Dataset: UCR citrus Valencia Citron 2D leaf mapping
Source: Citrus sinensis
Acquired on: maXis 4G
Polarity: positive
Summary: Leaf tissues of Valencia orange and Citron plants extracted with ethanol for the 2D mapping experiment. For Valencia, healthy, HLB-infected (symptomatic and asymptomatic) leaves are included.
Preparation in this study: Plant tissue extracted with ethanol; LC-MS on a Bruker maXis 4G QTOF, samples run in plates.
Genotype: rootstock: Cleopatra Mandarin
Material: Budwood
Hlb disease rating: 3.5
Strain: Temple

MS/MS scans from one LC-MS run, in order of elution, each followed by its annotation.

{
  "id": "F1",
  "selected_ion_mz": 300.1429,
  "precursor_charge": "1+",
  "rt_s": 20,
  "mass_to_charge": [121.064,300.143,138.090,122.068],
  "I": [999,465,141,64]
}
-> C14H22NO6+; most likely C14H21NO6 as [M+H]+. No structure assigned. Estimated probability 0.99.
Annotated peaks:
  300.143 C14H22NO6+ (precursor)
  138.090 C8H12NO+
  121.064 C8H9O+
Ranked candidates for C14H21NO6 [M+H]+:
  NCCc1ccc(OC2OC(CO)C(O)C(O)C2O)cc1 (in silico), p=15%
  other, p=85%

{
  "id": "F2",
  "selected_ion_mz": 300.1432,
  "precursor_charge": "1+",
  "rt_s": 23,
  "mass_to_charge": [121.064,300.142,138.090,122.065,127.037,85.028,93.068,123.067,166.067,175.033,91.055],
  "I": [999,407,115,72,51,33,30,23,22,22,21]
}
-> C14H22NO6+; most likely C14H21NO6 as [M+H]+. No structure assigned. Estimated probability 0.96.
Annotated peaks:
  300.142 C14H22NO6+ (precursor)
  138.090 C8H12NO+
  127.037 C6H7O3+
  121.064 C8H9O+
Ranked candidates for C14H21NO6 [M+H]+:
  NCCc1ccc(OC2OC(CO)C(O)C(O)C2O)cc1 (in silico), p=15%
  other, p=85%

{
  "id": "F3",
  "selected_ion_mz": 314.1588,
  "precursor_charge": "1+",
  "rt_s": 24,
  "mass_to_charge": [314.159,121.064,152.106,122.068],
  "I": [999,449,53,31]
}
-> C15H24NO6+; most likely C15H23NO6 as [M+H]+. No structure assigned. Estimated probability 0.99.
Annotated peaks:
  314.159 C15H24NO6+ (precursor)
  152.106 C9H14NO+
  121.064 C8H9O+
Ranked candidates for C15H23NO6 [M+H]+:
  CNCCc1ccc(OC2OC(CO)C(O)C(O)C2O)cc1 (in silico), p=23%
  other, p=77%

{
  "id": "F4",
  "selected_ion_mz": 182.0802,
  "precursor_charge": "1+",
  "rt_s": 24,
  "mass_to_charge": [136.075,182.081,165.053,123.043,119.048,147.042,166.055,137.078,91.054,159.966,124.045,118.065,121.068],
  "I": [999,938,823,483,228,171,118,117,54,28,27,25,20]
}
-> [M+H]+ of Tyrosine (C9H11NO3); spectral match. NC(Cc1ccc(O)cc1)C(=O)O. Class: Organic acids and derivatives > Carboxylic acids and derivatives.
Annotated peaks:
  182.081 C9H12NO3+ (precursor)
  165.053 C9H9O3+ loss of NH3
  147.042 C9H7O2+ loss of H2O + NH3
  136.075 C8H10NO+ loss of CH2O2
  123.043 C7H7O2+ loss of C2H5NO
  119.048 C8H7O+ loss of CH5NO2
  91.054 C7H7+ loss of C2H5NO3

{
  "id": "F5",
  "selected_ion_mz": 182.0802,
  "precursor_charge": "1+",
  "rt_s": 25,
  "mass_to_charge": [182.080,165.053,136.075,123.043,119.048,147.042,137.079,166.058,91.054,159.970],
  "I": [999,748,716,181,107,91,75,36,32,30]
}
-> Level 2: Tyrosine | C9H11NO3 | [M+H]+ | NC(Cc1ccc(O)cc1)C(=O)O. Class: Organic acids and derivatives / Carboxylic acids and derivatives.
Annotated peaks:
  182.080 C9H12NO3+ (precursor)
  165.053 C9H9O3+ loss of NH3
  147.042 C9H7O2+ loss of H2O + NH3
  136.075 C8H10NO+ loss of CH2O2
  123.043 C7H7O2+ loss of C2H5NO
  119.048 C8H7O+ loss of CH5NO2
  91.054 C7H7+ loss of C2H5NO3

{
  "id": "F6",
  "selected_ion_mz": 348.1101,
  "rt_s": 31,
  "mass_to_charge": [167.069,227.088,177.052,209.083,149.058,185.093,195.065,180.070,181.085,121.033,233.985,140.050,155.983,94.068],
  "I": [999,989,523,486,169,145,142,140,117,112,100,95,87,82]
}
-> Unknown.

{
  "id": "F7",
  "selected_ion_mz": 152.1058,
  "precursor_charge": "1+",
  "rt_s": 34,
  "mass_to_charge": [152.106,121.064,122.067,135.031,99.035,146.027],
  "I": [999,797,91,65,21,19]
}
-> Ion formula C9H14NO+; adduct and structure open. Estimated probability 1.00.
Annotated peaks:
  152.106 C9H14NO+ (precursor)
  121.064 C8H9O+ loss of CH5N

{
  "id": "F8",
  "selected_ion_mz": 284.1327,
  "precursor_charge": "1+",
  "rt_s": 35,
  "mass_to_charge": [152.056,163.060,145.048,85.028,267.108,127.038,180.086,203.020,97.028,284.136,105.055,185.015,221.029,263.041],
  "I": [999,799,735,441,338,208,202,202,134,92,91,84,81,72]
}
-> Ion formula C10H22NO8+; adduct and structure open. Estimated probability 0.99.
Annotated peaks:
  267.108 C10H19O8+ loss of NH3
  180.086 C6H14NO5+
  163.060 C6H11O5+
  152.056 C4H10NO5+
  145.048 C6H9O4+
  127.038 C6H7O3+
  105.055 C4H9O3+
  97.028 C5H5O2+
  85.028 C4H5O2+

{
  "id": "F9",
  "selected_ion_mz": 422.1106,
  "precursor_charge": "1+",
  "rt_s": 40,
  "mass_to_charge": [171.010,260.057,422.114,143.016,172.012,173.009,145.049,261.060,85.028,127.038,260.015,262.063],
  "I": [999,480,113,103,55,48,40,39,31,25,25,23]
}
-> C16H24NO10S+; most likely C16H23NO10S as [M+H]+. No structure assigned. Estimated probability 0.94.
Annotated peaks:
  260.057 C10H14NO5S+
  173.009 C3H9O6S+
  171.010 C7H7O3S+
  145.049 C6H9O4+
  143.016 C6H7O2S+

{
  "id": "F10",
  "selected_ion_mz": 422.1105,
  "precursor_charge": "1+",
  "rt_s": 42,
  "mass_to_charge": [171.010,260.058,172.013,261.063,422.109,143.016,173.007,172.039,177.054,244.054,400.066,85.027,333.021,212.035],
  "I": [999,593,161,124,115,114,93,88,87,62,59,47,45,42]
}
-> C16H24NO10S+; most likely C16H23NO10S as [M+H]+. No structure assigned. Estimated probability 0.90.
Annotated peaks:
  422.109 C16H24NO10S+ (precursor)
  260.058 C10H14NO5S+
  177.054 C10H9O3+
  173.007 C6H5O6+
  172.039 C10H6NO2+
  171.010 C7H7O3S+
  143.016 C6H7O2S+

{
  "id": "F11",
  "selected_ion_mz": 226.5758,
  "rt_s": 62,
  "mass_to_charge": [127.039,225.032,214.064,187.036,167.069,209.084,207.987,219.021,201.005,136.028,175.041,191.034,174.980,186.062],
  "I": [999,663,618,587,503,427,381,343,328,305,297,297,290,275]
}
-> No annotation.

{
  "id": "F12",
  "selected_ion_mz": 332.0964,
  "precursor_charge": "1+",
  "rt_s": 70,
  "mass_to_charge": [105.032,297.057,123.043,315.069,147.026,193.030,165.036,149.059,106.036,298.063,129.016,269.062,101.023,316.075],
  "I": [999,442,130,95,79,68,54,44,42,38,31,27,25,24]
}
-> C13H18NO9+; most likely C13H14O9 as [M+NH4]+. No structure assigned. Estimated probability 0.99.
Annotated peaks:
  315.069 C13H15O9+ loss of NH3
  297.057 C13H13O8+ loss of H2O + NH3
  149.059 C9H9O2+
  123.043 C7H7O2+
  105.032 C7H5O+
Ranked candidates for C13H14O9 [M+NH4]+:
  2-benzoyloxy-3,4,5-trihydroxyhexanedioic acid, O=C(OC(C(=O)O)C(O)C(O)C(O)C(=O)O)c1ccccc1, p=50%
  O=C(OC(C(O)C(=O)O)C(O)C(O)C(=O)O)c1ccccc1 (in silico), p=4%
  other, p=46%
